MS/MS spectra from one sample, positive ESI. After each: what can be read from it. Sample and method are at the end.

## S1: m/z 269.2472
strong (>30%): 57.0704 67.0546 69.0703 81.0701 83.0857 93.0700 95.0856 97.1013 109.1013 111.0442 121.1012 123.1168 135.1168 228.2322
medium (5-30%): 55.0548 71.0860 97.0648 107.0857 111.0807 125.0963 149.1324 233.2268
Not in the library, but it fragments like FA 14:1 offset by +42.0470 = +C3H6. That gives C17H32O2 ([M+H]+). Most simply C3H6 more (longer chain), position undetermined. Treat the relationship as a lead only. It comes off at 4.7 min.

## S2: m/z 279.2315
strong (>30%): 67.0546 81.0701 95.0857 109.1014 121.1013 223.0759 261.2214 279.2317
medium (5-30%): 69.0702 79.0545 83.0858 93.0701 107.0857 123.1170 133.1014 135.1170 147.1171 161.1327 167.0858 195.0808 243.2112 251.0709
Fragments: 261.2214 C18H29O+, 121.1013 C9H13+, 109.1014 C8H13+, 95.0857 C7H11+, 81.0701 C6H9+, 67.0546 C5H7+. The ion is C18H31O2+. Likely class: Fatty Acyls. (p = 1.00). It comes off at 4.3 min.

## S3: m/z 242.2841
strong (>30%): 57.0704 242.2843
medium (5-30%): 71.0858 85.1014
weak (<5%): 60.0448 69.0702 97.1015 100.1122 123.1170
The ion is C16H36N+. (p = 1.00). It comes off at 4.7 min.

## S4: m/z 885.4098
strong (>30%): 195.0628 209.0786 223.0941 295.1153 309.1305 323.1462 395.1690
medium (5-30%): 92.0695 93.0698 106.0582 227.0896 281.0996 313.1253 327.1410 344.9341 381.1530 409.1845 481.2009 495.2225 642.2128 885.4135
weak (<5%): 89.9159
No confident match or formula. It comes off at 4.8 min.

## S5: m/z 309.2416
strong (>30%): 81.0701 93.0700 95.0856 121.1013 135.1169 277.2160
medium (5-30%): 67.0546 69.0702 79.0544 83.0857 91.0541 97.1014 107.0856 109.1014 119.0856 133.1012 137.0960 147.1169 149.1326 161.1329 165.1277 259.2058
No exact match. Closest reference: FA 18:1;O methyl ester ([M+H-H2O]+ 295.2632), shifted by +13.9793 (+O -H2). That gives C19H33O3+. Likely change: CH2 oxidized to a carbonyl. The scaffold is a hypothesis. It comes off at 4.9 min.

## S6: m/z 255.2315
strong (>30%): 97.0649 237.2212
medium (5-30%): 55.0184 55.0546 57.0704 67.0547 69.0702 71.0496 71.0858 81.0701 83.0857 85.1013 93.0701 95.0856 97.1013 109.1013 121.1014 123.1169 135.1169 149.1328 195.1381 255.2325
The ion is C16H31O2+. (p = 1.00). It comes off at 4.7 min.

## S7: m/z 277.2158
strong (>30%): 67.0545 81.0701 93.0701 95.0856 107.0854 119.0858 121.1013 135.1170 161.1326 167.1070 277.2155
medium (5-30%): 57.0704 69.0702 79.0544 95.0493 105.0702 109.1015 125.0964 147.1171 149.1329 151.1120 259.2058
The ion is C18H29O2+. (p = 1.00). It comes off at 4.6 min.

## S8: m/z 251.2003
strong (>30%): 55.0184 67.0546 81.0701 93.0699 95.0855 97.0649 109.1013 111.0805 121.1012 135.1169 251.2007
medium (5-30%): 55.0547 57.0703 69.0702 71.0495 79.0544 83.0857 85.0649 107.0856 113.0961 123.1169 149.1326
The ion is C16H27O2+. Likely class: Fatty Acyls. (p = 1.00). It comes off at 4.9 min.

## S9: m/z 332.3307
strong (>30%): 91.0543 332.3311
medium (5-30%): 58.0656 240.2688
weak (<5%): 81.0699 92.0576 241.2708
The ion is C23H42N+. (p = 1.00). It comes off at 4.9 min.

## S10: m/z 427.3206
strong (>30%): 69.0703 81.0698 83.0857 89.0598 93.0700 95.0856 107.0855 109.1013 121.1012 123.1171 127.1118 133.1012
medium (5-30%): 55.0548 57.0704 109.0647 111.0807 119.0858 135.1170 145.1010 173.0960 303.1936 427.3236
Fragments: 109.1013 C8H13+, 93.0700 C7H9+, 83.0857 C6H11+, 69.0703 C5H9+. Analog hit: enoxolone | CC1(C(=O)O)CCC2(C)CCC3(C)C(=CC(=O)C4C5(C)CCC(O)C(C)(C)C5CCC43C)C2C1 | [M+H-H2O]+ | delta -26.0157 | -C2H2. That gives C28H43O3+. Treat the relationship as a lead only. It comes off at 4.9 min.

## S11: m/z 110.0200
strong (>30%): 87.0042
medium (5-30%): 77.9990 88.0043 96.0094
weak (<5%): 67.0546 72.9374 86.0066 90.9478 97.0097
Unassigned. It comes off at 4.3 min.

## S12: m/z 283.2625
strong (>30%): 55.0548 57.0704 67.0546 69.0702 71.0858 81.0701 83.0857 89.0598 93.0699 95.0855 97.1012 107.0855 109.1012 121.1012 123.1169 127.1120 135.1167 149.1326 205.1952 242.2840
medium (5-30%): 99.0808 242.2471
Ion C18H35O2+, likely [M+H]+ of C18H34O2; structure open. (p = 0.79). It comes off at 5.0 min.

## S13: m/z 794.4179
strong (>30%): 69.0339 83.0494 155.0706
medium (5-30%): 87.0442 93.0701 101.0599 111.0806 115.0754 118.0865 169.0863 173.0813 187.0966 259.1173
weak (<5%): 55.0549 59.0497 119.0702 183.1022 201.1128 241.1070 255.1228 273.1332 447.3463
Fragment formulas: 83.0494 C5H7O+, 69.0339 C4H5O+. Ion C37H64NO17+, likely [M+NH4]+ of C37H60O17; structure open. (p = 0.94). It comes off at 4.4 min.

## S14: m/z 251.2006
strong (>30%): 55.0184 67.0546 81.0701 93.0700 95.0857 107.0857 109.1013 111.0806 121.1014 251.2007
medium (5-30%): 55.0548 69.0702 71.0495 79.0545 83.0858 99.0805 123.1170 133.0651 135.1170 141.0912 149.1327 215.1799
The ion is C16H27O2+. (p = 1.00). It comes off at 4.4 min.

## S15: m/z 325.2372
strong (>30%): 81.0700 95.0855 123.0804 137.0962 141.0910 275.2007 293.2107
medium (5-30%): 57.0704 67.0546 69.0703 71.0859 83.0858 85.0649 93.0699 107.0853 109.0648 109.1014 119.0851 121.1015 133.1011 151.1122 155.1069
Assigned ions: 293.2107 C18H29O3+, 275.2007 C18H27O2+, 137.0962 C9H13O+, 123.0804 C8H11O+, 95.0855 C7H11+, 81.0700 C6H9+. The ion is C19H33O4+. (p = 1.00). It comes off at 4.6 min.

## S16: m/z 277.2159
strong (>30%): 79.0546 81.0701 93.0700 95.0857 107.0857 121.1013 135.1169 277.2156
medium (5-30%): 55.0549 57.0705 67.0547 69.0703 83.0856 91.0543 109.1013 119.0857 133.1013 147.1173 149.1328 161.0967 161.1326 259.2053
Fragment formulas: 135.1169 C10H15+, 121.1013 C9H13+, 107.0857 C8H11+, 95.0857 C7H11+, 93.0700 C7H9+, 81.0701 C6H9+. The ion is C18H29O2+. Likely class: Fatty Acyls. (p = 1.00). It comes off at 4.4 min.

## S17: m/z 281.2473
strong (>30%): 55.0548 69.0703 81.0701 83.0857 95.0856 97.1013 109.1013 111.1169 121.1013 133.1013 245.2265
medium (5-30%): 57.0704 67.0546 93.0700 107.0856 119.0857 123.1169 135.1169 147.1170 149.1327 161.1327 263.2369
Fragment formulas: 97.1013 C7H13+, 95.0856 C7H11+, 83.0857 C6H11+, 69.0703 C5H9+. The ion is C18H33O2+. (p = 1.00). It comes off at 4.4 min.

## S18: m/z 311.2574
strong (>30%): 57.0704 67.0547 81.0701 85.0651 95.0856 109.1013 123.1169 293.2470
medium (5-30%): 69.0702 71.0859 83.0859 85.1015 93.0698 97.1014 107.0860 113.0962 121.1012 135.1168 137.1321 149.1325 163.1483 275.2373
The ion is C19H35O3+. (p = 1.00). It comes off at 4.8 min.

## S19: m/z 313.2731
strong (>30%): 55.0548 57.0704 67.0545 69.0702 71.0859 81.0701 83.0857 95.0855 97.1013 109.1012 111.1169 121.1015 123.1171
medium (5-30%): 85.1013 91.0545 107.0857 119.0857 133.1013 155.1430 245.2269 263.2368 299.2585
The ion is C19H37O3+. (p = 1.00). It comes off at 4.8 min.

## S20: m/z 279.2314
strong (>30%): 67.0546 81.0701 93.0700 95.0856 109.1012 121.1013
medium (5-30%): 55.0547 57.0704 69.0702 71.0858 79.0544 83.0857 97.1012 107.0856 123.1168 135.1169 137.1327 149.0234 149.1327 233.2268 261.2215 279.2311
The ion is C18H31O2+. (p = 1.00). It comes off at 4.8 min.

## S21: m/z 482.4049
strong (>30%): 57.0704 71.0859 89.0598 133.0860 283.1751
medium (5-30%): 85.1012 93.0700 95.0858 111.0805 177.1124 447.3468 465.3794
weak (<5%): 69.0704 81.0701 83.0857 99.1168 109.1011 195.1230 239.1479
Fragment formulas: 465.3794 C25H53O7+, 283.1751 C12H27O7+, 93.0700 C7H9+, 85.1012 C6H13+, 71.0859 C5H11+, 57.0704 C4H9+. Ion C25H56NO7+, likely [M+NH4]+ of C25H52O7; structure open. (p = 0.98). It comes off at 5.0 min.
Structure candidates for C25H52O7 [M+NH4]+, most likely first: 30% CCCCCCCCCCCCCOCCOCCOCCOCCOCCOCCO | 11% CC(C)CCCCCCCCCCOCCOCCOCCOCCOCCOCCO | 59% none of these

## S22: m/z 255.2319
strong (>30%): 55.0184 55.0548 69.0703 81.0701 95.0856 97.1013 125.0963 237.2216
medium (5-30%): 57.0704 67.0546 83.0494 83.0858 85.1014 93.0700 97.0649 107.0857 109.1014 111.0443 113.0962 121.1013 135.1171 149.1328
Ion C16H31O2+, likely [M+H]+ of C16H30O2; structure open. Likely class: Fatty Acyls. (p = 0.96). It comes off at 4.4 min.

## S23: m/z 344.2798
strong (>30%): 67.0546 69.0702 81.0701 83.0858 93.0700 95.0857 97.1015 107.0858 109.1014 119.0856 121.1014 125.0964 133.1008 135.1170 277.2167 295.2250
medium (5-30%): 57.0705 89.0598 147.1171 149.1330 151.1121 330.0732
The ion is C19H38NO4+. (p = 1.00). It comes off at 4.3 min.

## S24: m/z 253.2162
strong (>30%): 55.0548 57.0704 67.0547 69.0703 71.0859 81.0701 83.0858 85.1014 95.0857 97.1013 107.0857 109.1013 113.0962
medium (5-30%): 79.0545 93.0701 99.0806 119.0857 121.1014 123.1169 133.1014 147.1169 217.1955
Assigned ions: 113.0962 C7H13O+, 95.0857 C7H11+, 85.1014 C6H13+, 69.0703 C5H9+. The ion is C16H29O2+. (p = 1.00). It comes off at 4.5 min.

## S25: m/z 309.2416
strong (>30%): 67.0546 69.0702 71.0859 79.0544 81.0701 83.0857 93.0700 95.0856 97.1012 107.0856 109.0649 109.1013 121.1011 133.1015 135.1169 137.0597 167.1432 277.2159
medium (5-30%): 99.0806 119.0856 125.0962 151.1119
Assigned ions: 277.2159 C18H29O2+, 95.0856 C7H11+, 93.0700 C7H9+, 83.0857 C6H11+, 81.0701 C6H9+, 67.0546 C5H7+. The ion is C19H33O3+. (p = 1.00). It comes off at 4.6 min.

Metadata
Source given for the study: environmental samples
Mass spectrometer: Q Exactive
Preparation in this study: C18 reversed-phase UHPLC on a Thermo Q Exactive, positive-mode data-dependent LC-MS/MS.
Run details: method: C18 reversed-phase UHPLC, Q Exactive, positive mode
Dataset: EMP 500 Metabolomics
Tags: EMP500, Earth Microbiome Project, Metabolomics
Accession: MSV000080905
